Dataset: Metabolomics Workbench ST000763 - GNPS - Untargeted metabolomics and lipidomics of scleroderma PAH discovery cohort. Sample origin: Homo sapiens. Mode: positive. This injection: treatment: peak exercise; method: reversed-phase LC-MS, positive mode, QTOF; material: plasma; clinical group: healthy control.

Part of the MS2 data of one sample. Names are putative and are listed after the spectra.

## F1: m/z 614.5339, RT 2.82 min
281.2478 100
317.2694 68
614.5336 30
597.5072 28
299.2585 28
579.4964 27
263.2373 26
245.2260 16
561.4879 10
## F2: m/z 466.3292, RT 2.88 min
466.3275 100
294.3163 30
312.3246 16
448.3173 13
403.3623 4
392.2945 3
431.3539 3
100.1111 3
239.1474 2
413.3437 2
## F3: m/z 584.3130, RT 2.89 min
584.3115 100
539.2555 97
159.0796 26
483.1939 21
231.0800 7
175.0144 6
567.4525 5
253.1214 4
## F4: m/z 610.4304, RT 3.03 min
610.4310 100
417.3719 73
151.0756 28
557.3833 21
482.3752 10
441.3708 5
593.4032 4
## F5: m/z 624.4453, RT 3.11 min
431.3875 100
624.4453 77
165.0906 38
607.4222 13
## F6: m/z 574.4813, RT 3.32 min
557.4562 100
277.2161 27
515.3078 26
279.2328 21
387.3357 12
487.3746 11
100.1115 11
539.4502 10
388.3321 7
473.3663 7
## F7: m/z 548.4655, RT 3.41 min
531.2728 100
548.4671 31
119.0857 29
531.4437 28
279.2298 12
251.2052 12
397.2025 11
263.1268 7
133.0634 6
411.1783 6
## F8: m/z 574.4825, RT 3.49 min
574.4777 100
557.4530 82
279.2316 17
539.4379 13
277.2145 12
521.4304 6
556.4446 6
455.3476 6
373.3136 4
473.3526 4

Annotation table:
F1 (614.5339): C36H72NO6+; most likely C36H68O6 as [M+NH4]+. No structure assigned.
Peak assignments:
245.2260 C18H29+
263.2373 C18H31O+
281.2478 C18H33O2+
299.2585 C18H35O3+
317.2694 C18H37O4+
561.4879 C36H65O4+ (loss of 2 H2O + NH3)
579.4964 C36H67O5+ (loss of H2O + NH3)
597.5072 C36H69O6+ (loss of NH3)
614.5336 C36H72NO6+ precursor
F2 (466.3292): C23H49NO6P+; most likely C23H48NO6P as [M+H]+. No structure assigned. Class: Glycerophospholipids.
Peak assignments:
100.1111 C6H14N+
294.3163 C20H40N+ (loss of C3H9O6P)
312.3246 C20H42NO+ (loss of C3H7O5P)
392.2945 C20H43NO4P+ (loss of C3H6O2)
448.3173 C23H47NO5P+ (loss of H2O)
466.3275 C23H49NO6P+ precursor
F3 (584.3130): No annotation.
F4 (610.4304): C34H60NO8+; most likely C34H56O8 as [M+NH4]+. No structure assigned. Class: Prenol lipids.
Peak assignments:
151.0756 C9H11O2+
417.3719 C28H49O2+ (loss of C6H11NO6)
441.3708 C30H49O2+ (loss of C4H11NO6)
482.3752 C32H50O3+•
557.3833 C34H53O6+ (loss of 2 H2O + NH3)
593.4032 C34H57O8+ (loss of NH3)
610.4310 C34H60NO8+ precursor
Possible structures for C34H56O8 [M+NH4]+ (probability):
19% Cc1c(OC2OC(C(=O)O)C(O)C(O)C2O)cc2c(c1C)OC(C)(CCCC(C)CCCC(C)CCCC(C)C)CC2 (in silico)
81% none of these
F5 (624.4453): C35H62NO8+; most likely C35H58O8 as [M+NH4]+. No structure assigned. Class: Prenol lipids.
Peak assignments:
165.0906 C10H13O2+
431.3875 C29H51O2+ (loss of C6H11NO6)
607.4222 C35H59O8+ (loss of NH3)
624.4453 C35H62NO8+ precursor
Possible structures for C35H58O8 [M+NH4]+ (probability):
23% Cc1c(C)c2c(c(C)c1OC1OC(C(=O)O)C(O)C(O)C1O)CCC(C)(CCCC(C)CCCC(C)CCCC(C)C)O2 (in silico)
77% none of these
F6 (574.4813): Best ion formula, uncertain: C36H64NO4+.
Peak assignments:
277.2161 C18H29O2+
279.2328 C18H31O2+
473.3663 C30H49O4+ (loss of C6H15N)
539.4502 C36H59O3+ (loss of H2O + NH3)
557.4562 C36H61O4+ (loss of NH3)
F7 (548.4655): Unknown.
F8 (574.4825): No confident match or formula.
